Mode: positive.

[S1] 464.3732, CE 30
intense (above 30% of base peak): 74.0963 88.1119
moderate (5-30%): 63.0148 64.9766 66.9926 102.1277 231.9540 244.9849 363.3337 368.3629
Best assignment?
Ion formula C28H50NO4+; adduct and structure open. Confidence 0.98. Elutes at 19.1 min.
Fragment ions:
  m/z 74.0963 C4H12N+
  m/z 88.1119 C5H14N+
  m/z 102.1277 C6H16N+

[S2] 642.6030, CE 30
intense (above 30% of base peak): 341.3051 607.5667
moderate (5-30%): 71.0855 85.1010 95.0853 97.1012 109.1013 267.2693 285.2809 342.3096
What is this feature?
[M+NH4]+ of DG 18:0_18:0, C39H76O5 (rule-based lipid annotation). Elutes at 19.1 min.
Fragment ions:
  m/z 71.0855 C5H11+
  m/z 85.1010 C6H13+
  m/z 95.0853 C7H11+
  m/z 97.1012 C7H13+
  m/z 109.1013 C8H13+
  m/z 341.3051 C21H41O3+
  m/z 607.5667 C39H75O4+ (loss of H2O + NH3)

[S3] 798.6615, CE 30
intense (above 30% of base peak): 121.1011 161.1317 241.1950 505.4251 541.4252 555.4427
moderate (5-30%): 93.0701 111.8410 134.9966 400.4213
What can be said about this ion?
Level 3: TG 47:6 | C50H84O6 | [M+NH4]+. Elutes at 19.1 min.
Fragment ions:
  m/z 93.0701 C7H9+
  m/z 121.1011 C9H13+
  m/z 161.1317 C12H17+
  m/z 241.1950 C18H25+
  m/z 505.4251 C32H57O4+
  m/z 541.4252 C35H57O4+

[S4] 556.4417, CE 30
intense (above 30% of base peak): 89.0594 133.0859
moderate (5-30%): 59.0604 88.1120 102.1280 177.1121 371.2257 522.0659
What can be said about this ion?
Ion formula C28H62NO9+; adduct and structure open. Confidence 1.00. Elutes at 19.1 min.
Fragment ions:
  m/z 89.0594 C4H9O2+
  m/z 133.0859 C6H13O3+
  m/z 177.1121 C8H17O4+

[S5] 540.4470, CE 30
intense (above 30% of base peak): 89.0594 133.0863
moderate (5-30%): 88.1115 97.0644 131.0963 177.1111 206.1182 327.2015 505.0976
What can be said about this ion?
Ion formula C28H62NO8+; adduct and structure open. Confidence 0.98. Elutes at 19.1 min.
Fragment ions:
  m/z 97.0644 C6H9O+
  m/z 206.1182 C12H16NO2+
  m/z 327.2015 C14H31O8+

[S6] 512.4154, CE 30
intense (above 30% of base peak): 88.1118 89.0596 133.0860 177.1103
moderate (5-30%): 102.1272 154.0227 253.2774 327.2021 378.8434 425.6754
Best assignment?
Ion formula C26H58NO8+; adduct and structure open. Confidence 0.99. Elutes at 19.1 min.
Fragment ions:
  m/z 89.0596 C4H9O2+
  m/z 133.0860 C6H13O3+

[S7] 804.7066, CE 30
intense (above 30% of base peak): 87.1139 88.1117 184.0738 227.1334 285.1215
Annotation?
Not annotated. Elutes at 19.1 min.

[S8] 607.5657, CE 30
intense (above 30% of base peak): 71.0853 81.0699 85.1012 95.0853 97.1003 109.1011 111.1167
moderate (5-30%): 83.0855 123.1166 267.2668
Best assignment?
Ion formula C39H75O4+; adduct and structure open. Confidence 1.00. Elutes at 19.1 min.
Fragment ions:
  m/z 71.0853 C5H11+
  m/z 81.0699 C6H9+
  m/z 83.0855 C6H11+
  m/z 85.1012 C6H13+
  m/z 95.0853 C7H11+
  m/z 97.1003 C7H13+
  m/z 109.1011 C8H13+
  m/z 111.1167 C8H15+
  m/z 123.1166 C9H15+
  m/z 267.2668 C18H35O+

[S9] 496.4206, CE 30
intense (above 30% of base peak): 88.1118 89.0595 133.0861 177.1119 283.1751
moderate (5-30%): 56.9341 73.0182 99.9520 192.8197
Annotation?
Ion formula C26H58NO7+; adduct and structure open. Confidence 0.92. Elutes at 19.2 min.
Fragment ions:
  m/z 283.1751 C12H27O7+

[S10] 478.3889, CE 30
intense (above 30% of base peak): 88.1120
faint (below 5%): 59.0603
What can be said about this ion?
Ion formula C29H52NO4+; adduct and structure open. Confidence 0.97. Elutes at 19.2 min.
Fragment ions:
  m/z 88.1120 C5H14N+

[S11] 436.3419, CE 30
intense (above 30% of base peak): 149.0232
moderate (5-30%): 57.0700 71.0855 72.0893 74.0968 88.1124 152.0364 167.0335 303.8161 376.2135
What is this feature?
C26H46NO4+; most likely C26H42O4 as [M+NH4]+. No structure assigned. Confidence 0.95. Elutes at 19.2 min.
Fragment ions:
  m/z 57.0700 C4H9+
  m/z 71.0855 C5H11+
  m/z 149.0232 C8H5O3+
  m/z 167.0335 C8H7O4+

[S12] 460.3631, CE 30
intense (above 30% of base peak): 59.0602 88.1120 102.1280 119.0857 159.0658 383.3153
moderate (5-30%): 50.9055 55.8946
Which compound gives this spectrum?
Ion formula C25H50NO6+; adduct and structure open. Confidence 0.96. Elutes at 19.2 min.
Fragment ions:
  m/z 119.0857 C9H11+
  m/z 159.0658 C7H11O4+
  m/z 383.3153 C23H43O4+ (loss of C2H7NO2)

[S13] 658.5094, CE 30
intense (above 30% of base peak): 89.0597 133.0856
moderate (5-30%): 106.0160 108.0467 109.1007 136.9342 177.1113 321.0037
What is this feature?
C33H72NO11+; most likely C33H68O11 as [M+NH4]+. No structure assigned. Confidence 0.92. Elutes at 19.2 min.
Ranked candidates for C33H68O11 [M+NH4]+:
  C13-Alcohol-10-ethoxylate, CCCCCCCCCCCCCOCCOCCOCCOCCOCCOCCOCCOCCOCCOCCO, p=0.30
  CC(C)CCCCCCCCCCOCCOCCOCCOCCOCCOCCOCCOCCOCCOCCO, p=0.04
  other, p=0.66
Fragment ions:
  m/z 89.0597 C4H9O2+
  m/z 109.1007 C8H13+
  m/z 133.0856 C6H13O3+
  m/z 177.1113 C8H17O4+

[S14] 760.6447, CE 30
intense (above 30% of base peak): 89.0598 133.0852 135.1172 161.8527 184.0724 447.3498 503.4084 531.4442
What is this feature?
Unassigned. Elutes at 19.2 min.

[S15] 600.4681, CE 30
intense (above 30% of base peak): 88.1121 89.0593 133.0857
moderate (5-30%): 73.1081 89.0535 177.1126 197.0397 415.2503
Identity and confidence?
Ion formula C30H66NO10+; adduct and structure open. Class: Organooxygen compounds. Confidence 1.00. Elutes at 19.2 min.
Fragment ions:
  m/z 89.0593 C4H9O2+
  m/z 133.0857 C6H13O3+
  m/z 177.1126 C8H17O4+

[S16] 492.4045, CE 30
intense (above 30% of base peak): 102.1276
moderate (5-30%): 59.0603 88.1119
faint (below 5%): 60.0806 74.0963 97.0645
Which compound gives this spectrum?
Best ion formula, uncertain: C30H54NO4+. Confidence 0.65. Elutes at 19.2 min.
Fragment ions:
  m/z 74.0963 C4H12N+
  m/z 88.1119 C5H14N+
  m/z 102.1276 C6H16N+

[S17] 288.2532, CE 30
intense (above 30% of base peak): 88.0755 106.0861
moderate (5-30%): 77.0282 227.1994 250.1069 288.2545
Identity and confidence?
[M+H]+ of C16H33NO3: Lauryl diethanolamide, CCCCCCCCCCCC(=O)N(CCO)CCO, or an isomer much like it. Confidence 0.99. Elutes at 19.2 min.
Ranked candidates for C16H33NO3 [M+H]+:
  Lauryl diethanolamide, CCCCCCCCCCCC(=O)N(CCO)CCO, p=0.16
  other, p=0.84
Fragment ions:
  m/z 88.0755 C4H10NO+
  m/z 106.0861 C4H12NO2+ (loss of C12H22O)
  m/z 227.1994 C14H27O2+ (loss of C2H7NO)
  m/z 288.2545 C16H34NO3+ precursor

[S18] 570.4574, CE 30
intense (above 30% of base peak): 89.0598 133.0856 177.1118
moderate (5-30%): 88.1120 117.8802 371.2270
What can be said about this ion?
C29H64NO9+; most likely C29H60O9 as [M+NH4]+. No structure assigned. Confidence 0.94. Elutes at 19.2 min.
Ranked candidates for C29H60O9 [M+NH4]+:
  CCCCCCCCCCCC(C)OCCOCCOCCOCCOCCOCCOCCOCCO, p=0.26
  CCCCCCCCCCCCCOCCOCCOCCOCCOCCOCCOCCOCCO, p=0.14
  CCCCCCCCCCC(CC)OCCOCCOCCOCCOCCOCCOCCOCCO (in silico), p=0.04
  CCCCCCC(CCCCCC)OCCOCCOCCOCCOCCOCCOCCOCCO (in silico), p=0.03
  other, p=0.53
Fragment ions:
  m/z 89.0598 C4H9O2+
  m/z 133.0856 C6H13O3+
  m/z 177.1118 C8H17O4+
  m/z 371.2270 C16H35O9+ (loss of C13H29N)

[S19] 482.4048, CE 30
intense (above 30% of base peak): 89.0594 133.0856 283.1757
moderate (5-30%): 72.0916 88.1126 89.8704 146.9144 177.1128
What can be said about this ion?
Ion formula C25H56NO7+; adduct and structure open. Confidence 0.98. Elutes at 19.2 min.

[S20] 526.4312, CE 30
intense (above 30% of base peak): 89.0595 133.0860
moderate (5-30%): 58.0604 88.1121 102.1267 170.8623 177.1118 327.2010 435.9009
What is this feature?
Ion formula C27H60NO8+; adduct and structure open. Confidence 0.99. Elutes at 19.2 min.
Fragment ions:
  m/z 327.2010 C14H31O8+ (loss of C13H29N)

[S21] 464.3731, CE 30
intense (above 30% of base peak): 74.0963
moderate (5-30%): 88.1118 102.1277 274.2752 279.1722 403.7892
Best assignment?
Ion formula C28H50NO4+; adduct and structure open. Confidence 0.98. Elutes at 19.2 min.
Fragment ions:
  m/z 74.0963 C4H12N+
  m/z 88.1118 C5H14N+
  m/z 102.1277 C6H16N+

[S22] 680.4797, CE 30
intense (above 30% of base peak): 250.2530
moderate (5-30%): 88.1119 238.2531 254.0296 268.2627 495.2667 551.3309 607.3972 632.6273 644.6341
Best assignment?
Ion formula C42H67NO4P+; adduct and structure open. This ion alone may not settle the call. Confidence 0.97. Elutes at 19.2 min.
Fragment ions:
  m/z 238.2531 C16H32N+
  m/z 250.2530 C17H32N+
  m/z 268.2627 C17H34NO+

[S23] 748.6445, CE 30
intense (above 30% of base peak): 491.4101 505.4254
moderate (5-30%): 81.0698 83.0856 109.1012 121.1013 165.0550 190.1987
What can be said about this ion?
triacylglycerol; TG 43:3; C46H82O6; [M+NH4]+. Elutes at 19.2 min.
Fragment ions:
  m/z 81.0698 C6H9+
  m/z 83.0856 C6H11+
  m/z 109.1012 C8H13+
  m/z 121.1013 C9H13+
  m/z 165.0550 C9H9O3+
  m/z 491.4101 C31H55O4+
  m/z 505.4254 C32H57O4+

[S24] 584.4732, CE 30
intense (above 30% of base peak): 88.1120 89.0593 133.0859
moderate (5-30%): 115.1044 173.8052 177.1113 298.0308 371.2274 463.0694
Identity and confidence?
Ion formula C30H66NO9+; adduct and structure open. Confidence 0.97. Elutes at 19.2 min.
Fragment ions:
  m/z 89.0593 C4H9O2+
  m/z 133.0859 C6H13O3+
  m/z 177.1113 C8H17O4+
  m/z 371.2274 C16H35O9+

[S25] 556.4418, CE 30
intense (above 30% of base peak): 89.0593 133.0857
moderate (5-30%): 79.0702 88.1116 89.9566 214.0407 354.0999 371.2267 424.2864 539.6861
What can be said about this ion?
Ion formula C28H62NO9+; adduct and structure open. Confidence 0.92. Elutes at 19.2 min.
Fragment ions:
  m/z 89.0593 C4H9O2+
  m/z 133.0857 C6H13O3+
  m/z 371.2267 C16H35O9+ (loss of C12H27N)

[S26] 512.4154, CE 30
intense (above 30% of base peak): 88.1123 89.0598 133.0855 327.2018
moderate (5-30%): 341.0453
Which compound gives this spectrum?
Ion formula C26H58NO8+; adduct and structure open. Confidence 0.92. Elutes at 19.2 min.
Fragment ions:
  m/z 89.0598 C4H9O2+
  m/z 133.0855 C6H13O3+
  m/z 327.2018 C14H31O8+ (loss of C12H27N)

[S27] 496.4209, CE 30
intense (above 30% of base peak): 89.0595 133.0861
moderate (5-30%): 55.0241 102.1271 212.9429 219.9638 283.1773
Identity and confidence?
Ion formula C26H58NO7+; adduct and structure open. Confidence 0.92. Elutes at 19.3 min.

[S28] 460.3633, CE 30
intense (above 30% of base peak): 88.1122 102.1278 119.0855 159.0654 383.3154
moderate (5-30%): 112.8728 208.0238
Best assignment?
Ion formula C25H50NO6+; adduct and structure open. Confidence 0.96. Elutes at 19.3 min.
Fragment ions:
  m/z 119.0855 C9H11+
  m/z 159.0654 C7H11O4+
  m/z 383.3154 C23H43O4+ (loss of C2H7NO2)

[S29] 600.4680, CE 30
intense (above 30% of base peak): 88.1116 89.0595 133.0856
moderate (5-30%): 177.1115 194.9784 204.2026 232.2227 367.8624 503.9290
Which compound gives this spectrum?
Ion formula C30H66NO10+; adduct and structure open. Class: Organooxygen compounds. Confidence 0.90. Elutes at 19.3 min.
Fragment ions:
  m/z 89.0595 C4H9O2+
  m/z 133.0856 C6H13O3+
  m/z 177.1115 C8H17O4+

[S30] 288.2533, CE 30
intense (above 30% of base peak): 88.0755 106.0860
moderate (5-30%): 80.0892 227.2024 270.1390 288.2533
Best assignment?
[M+H]+ of C16H33NO3: Lauryl diethanolamide, CCCCCCCCCCCC(=O)N(CCO)CCO, or an isomer much like it. Confidence 0.99. Elutes at 19.3 min.
Ranked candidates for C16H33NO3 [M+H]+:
  Lauryl diethanolamide, CCCCCCCCCCCC(=O)N(CCO)CCO, p=0.16
  other, p=0.84
Fragment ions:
  m/z 88.0755 C4H10NO+
  m/z 106.0860 C4H12NO2+ (loss of C12H22O)
  m/z 288.2533 C16H34NO3+ precursor

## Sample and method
Species: Caenorhabditis elegans
MS platform: Thermo Orbitrap ID-X Tribrid
Run details: medium: NGM plates with OP50, 51 mM NaCl; material: whole worms (day 1 adults); genotype: osm-8(dr170) mutant; time: day 1 adult; method: positive mode lipidomics, C18; chromatography: Reversed phase; Thermo Accucore Vanquish C18+ UHPLC (100 x 2.1mm, 1.5um)
Data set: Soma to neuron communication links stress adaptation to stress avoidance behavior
